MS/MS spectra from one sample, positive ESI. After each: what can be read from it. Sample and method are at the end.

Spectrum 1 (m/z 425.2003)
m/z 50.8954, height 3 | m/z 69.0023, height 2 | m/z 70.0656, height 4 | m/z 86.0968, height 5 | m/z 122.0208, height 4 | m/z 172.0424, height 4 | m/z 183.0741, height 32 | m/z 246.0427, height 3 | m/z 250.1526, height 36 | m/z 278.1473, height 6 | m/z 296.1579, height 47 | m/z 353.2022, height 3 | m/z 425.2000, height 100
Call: Peaks explained: 296.1579 C12H23N3NaO4+, 250.1526 C11H21N3NaO2+. C17H30N4NaO7+; most likely C17H30N4O7 as [M+Na]+. No structure assigned. It comes off at 35 s.

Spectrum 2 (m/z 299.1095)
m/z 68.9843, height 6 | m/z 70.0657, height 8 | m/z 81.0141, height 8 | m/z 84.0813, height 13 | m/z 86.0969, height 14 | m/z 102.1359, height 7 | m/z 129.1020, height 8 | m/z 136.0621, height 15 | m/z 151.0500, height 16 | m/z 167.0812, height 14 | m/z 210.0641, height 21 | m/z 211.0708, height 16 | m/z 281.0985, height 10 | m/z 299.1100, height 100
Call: Best formula C10H14N6O5 as [M+H]+; not identified further. It comes off at 36 s.

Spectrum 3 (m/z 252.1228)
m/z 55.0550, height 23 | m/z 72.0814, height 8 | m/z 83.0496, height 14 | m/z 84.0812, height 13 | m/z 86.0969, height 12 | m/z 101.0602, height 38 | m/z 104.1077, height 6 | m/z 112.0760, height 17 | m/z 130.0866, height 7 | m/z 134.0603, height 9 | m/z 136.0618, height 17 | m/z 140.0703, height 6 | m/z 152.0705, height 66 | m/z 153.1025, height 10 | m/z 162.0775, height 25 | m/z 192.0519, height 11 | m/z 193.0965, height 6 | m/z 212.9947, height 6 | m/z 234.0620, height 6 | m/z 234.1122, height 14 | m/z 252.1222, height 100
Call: Fragment formulas: 152.0705 C8H10NO2+, 112.0760 C6H10NO+, 101.0602 C5H9O2+, 55.0550 C4H7+. Composition C13H18NO4+; not identified further. It comes off at 36 s.

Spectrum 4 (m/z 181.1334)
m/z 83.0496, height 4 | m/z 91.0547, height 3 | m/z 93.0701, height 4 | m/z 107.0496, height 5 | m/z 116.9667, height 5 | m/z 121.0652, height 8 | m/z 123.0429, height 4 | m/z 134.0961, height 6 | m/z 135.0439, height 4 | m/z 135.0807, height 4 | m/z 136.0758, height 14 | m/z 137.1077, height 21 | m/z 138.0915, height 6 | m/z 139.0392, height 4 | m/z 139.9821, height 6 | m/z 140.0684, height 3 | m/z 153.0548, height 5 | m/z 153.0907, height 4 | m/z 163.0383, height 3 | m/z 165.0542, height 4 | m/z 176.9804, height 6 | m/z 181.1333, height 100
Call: Assigned ions: 138.0915 C8H12NO+, 137.1077 C8H13N2+, 136.0758 C8H10NO+, 134.0961 C9H12N+, 121.0652 C8H9O+, 107.0496 C7H7O+. Composition C10H17N2O+; not identified further. It comes off at 36 s.

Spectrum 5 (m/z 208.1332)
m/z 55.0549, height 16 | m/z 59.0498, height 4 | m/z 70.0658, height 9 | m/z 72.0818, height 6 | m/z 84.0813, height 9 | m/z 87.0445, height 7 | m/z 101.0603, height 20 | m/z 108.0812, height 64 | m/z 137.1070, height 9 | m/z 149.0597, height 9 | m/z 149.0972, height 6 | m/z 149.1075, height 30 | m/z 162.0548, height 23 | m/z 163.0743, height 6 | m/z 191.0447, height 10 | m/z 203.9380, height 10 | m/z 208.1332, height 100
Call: Fragments: 149.0597 C9H9O2+, 108.0812 C7H10N+, 101.0603 C5H9O2+, 55.0549 C4H7+. Composition C12H18NO2+; not identified further. It comes off at 37 s.

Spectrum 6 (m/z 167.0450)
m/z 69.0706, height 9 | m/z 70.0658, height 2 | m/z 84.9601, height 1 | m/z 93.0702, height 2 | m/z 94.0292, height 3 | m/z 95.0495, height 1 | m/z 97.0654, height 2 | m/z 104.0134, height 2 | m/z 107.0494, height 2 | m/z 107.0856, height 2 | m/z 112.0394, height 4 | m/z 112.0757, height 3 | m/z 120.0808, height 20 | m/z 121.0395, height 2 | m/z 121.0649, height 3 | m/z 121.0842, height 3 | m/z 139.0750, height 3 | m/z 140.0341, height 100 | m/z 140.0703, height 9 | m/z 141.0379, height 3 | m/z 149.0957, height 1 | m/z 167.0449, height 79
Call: Peaks explained: 140.0341 C6H6NO3+, 112.0394 C5H6NO2+. C7H7N2O3+; most likely C7H6N2O3 as [M+H]+. No structure assigned. Class: Pyridines and derivatives. It comes off at 39 s.

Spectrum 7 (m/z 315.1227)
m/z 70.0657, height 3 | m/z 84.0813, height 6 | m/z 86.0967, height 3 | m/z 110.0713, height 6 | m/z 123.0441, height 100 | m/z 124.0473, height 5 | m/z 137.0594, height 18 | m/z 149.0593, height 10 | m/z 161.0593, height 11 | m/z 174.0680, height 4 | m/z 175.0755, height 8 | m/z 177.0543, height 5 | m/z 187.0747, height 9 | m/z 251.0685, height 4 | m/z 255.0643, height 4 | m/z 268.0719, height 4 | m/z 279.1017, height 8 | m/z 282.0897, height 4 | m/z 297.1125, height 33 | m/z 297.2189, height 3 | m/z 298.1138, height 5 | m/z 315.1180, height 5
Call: Fragment formulas: 297.1125 C18H17O4+, 123.0441 C7H7O2+. C18H19O5+; most likely C18H18O5 as [M+H]+. No structure assigned. It comes off at 39 s.

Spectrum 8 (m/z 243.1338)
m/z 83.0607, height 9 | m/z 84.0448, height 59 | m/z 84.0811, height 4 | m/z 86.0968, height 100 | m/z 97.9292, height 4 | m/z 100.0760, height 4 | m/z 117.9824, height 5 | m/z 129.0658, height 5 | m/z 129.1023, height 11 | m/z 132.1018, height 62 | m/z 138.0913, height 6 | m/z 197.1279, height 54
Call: Peaks explained: 132.1018 C6H14NO2+, 86.0968 C5H12N+, 84.0448 C4H6NO+. Composition C11H19N2O4+; not identified further. Class: Carboxylic acids and derivatives. It comes off at 40 s.

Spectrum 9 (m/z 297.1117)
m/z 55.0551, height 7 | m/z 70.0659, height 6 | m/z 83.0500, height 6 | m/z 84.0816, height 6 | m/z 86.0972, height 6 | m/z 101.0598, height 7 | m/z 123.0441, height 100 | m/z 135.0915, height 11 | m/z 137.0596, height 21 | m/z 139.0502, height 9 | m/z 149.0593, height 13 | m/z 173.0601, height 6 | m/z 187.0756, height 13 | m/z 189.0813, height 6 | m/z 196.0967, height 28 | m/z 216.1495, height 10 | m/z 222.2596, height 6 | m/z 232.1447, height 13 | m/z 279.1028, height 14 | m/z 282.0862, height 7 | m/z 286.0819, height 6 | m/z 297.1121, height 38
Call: Composition C18H17O4+; not identified further. It comes off at 40 s.
Candidates for C18H16O4 [M+H]+, with the chance of each: 5,6,6a,7-tetrahydrobenzo[a]anthracene-3,4,9,10-tetrol, Oc1cc2c(cc1O)CC1CCc3c(ccc(O)c3O)C1=C2, p=0.40; 5,6,11,12-tetrahydrotetracene-1,4,7,10-tetrol, Oc1ccc(O)c2c1CC1=C(C2)Cc2c(O)ccc(O)c2C1, p=0.05; other, p=0.55

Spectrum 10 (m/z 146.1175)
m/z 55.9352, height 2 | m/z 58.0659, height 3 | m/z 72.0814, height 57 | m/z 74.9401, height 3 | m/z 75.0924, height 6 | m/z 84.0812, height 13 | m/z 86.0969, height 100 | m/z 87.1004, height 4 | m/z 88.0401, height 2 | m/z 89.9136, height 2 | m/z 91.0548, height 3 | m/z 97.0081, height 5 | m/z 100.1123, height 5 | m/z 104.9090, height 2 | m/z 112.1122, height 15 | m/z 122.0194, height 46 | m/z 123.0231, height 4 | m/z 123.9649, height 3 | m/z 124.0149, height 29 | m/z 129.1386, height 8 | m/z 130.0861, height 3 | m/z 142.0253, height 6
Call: Peaks explained: 100.1123 C6H14N+, 86.0969 C5H12N+, 84.0812 C5H10N+, 72.0814 C4H10N+. Composition C7H16NO2+; not identified further. Class: Carboxylic acids and derivatives. It comes off at 45 s.

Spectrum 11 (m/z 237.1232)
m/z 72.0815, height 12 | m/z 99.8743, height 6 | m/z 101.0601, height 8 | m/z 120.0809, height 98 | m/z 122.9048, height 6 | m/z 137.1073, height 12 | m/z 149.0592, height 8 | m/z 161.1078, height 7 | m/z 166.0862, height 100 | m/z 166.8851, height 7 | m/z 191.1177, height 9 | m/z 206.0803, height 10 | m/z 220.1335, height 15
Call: Fragments: 166.0862 C9H12NO2+, 120.0809 C8H10N+. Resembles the [M+H]+ spectrum of Glycyl-L-phenylalanine (NCC(=O)NC(Cc1ccccc1)C(=O)O, m/z 223.1077); the precursor differs by +CH2. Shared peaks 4, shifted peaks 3. So [M+H]+ of C12H16N2O3. The link is tentative. It comes off at 52 s.

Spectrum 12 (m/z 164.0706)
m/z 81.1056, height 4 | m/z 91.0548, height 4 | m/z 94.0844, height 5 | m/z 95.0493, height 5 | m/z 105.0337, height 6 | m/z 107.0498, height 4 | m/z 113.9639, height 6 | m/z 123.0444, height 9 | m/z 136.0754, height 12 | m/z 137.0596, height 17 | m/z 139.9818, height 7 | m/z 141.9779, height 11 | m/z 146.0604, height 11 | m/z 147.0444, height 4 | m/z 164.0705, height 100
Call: Fragments: 146.0604 C9H8NO+, 137.0596 C8H9O2+, 136.0754 C8H10NO+, 123.0444 C7H7O2+, 105.0337 C7H5O+, 95.0493 C6H7O+. Composition C9H10NO2+; not identified further. It comes off at 71 s.

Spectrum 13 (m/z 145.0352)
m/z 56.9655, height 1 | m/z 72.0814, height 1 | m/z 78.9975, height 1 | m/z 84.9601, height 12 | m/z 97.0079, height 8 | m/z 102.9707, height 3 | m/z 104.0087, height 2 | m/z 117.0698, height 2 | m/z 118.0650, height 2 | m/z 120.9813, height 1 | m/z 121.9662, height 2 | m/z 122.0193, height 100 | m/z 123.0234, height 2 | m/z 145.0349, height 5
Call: Unknown. It comes off at 85 s.

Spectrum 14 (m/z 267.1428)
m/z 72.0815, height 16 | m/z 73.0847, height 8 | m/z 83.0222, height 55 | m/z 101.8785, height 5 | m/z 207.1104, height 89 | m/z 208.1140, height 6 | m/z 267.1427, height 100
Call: No confident match or formula. It comes off at 113 s.

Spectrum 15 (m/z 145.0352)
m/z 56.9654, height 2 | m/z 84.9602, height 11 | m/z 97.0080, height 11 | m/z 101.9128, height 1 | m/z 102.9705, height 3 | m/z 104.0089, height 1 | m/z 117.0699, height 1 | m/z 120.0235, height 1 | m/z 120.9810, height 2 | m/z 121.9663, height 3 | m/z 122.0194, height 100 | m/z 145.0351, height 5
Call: No annotation. It comes off at 115 s.

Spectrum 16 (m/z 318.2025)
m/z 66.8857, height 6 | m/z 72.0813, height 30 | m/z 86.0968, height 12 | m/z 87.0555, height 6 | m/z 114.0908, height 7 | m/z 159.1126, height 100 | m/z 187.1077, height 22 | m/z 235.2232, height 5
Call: Assigned ions: 187.1077 C8H15N2O3+, 159.1126 C7H15N2O2+, 86.0968 C5H12N+, 72.0813 C4H10N+. C14H28N3O5+; most likely C14H27N3O5 as [M+H]+. No structure assigned. Class: Carboxylic acids and derivatives. It comes off at 121 s.
Candidates for C14H27N3O5 [M+H]+, with the chance of each: Ser-Val-Leu, CC(C)CC(NC(=O)C(NC(=O)C(N)CO)C(C)C)C(=O)O, p=0.15; Ser-Val-Ile, CCC(C)C(NC(=O)C(NC(=O)C(N)CO)C(C)C)C(=O)O, p=0.12; other, p=0.73

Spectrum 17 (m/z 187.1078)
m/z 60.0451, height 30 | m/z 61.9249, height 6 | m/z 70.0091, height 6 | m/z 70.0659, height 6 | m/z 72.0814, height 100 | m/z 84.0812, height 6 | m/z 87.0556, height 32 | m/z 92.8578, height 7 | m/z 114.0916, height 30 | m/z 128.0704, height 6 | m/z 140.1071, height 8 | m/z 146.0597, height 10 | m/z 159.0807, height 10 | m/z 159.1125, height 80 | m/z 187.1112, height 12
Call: Fragments: 159.1125 C7H15N2O2+, 114.0916 C6H12NO+, 87.0556 C3H7N2O+, 72.0814 C4H10N+, 70.0659 C4H8N+, 60.0451 C2H6NO+. Composition C8H15N2O3+; not identified further. Class: Carboxylic acids and derivatives. It comes off at 123 s.
Candidates for C8H14N2O3 [M+H]+, with the chance of each: 3-(hydroxymethyl)-6-propan-2-ylpiperazine-2,5-dione, CC(C)C1NC(=O)C(CO)NC1=O, p=0.33; other, p=0.67

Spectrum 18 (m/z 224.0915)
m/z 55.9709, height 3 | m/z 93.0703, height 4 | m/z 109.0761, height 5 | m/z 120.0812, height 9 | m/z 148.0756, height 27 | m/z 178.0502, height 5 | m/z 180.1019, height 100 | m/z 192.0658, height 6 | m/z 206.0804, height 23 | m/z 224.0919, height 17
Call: Peaks explained: 180.1019 C10H14NO2+, 148.0756 C9H10NO+. C11H14NO4+; most likely C11H13NO4 as [M+H]+. No structure assigned. It comes off at 124 s.

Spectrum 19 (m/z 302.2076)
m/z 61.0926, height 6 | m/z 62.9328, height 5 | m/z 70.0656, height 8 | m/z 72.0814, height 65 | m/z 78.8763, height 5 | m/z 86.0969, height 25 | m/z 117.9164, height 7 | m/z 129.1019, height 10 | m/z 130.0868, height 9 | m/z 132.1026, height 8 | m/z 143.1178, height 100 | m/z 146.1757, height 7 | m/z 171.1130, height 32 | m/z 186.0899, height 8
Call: C14H28N3O4+; most likely C14H27N3O4 as [M+H]+. No structure assigned. It comes off at 125 s.
Candidates for C14H27N3O4 [M+H]+, with the chance of each: Ala-Val-Ile, CCC(C)C(NC(=O)C(NC(=O)C(C)N)C(C)C)C(=O)O, p=0.17; Ala-Val-Leu, CC(C)CC(NC(=O)C(NC(=O)C(C)N)C(C)C)C(=O)O, p=0.12; other, p=0.71

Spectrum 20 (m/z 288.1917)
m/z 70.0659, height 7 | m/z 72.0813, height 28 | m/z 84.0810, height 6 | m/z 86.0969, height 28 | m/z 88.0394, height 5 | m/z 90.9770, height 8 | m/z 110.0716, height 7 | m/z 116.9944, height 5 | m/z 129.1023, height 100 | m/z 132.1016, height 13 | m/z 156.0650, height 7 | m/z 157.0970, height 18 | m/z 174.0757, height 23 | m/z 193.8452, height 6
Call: Fragment formulas: 129.1023 C6H13N2O+, 86.0969 C5H12N+. C13H26N3O4+; most likely C13H25N3O4 as [M+H]+. No structure assigned. Class: Carboxylic acids and derivatives. It comes off at 126 s.
Candidates for C13H25N3O4 [M+H]+, with the chance of each: Gly-Val-Leu, CC(C)CC(NC(=O)C(NC(=O)CN)C(C)C)C(=O)O, p=0.32; Gly-Val-Ile, CCC(C)C(NC(=O)C(NC(=O)CN)C(C)C)C(=O)O, p=0.07; other, p=0.61

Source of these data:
Source: Rattus norvegicus
Mass spectrometer: Q Exactive
Preparation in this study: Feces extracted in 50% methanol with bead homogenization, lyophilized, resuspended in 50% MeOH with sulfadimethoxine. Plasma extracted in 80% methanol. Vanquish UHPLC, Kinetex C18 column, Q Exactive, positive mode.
Sample metadata: extract: methanol-water methanol-water (1:1); time: time point 2; latitude and longitude as deposited: 42.06 N, 87.67 W; treatment: control diet; method: C18 reverse phase, positive mode, Q Exactive; strain: Sprague Dawley; material: feces
Title: ONR Primary - Stool and Plasma
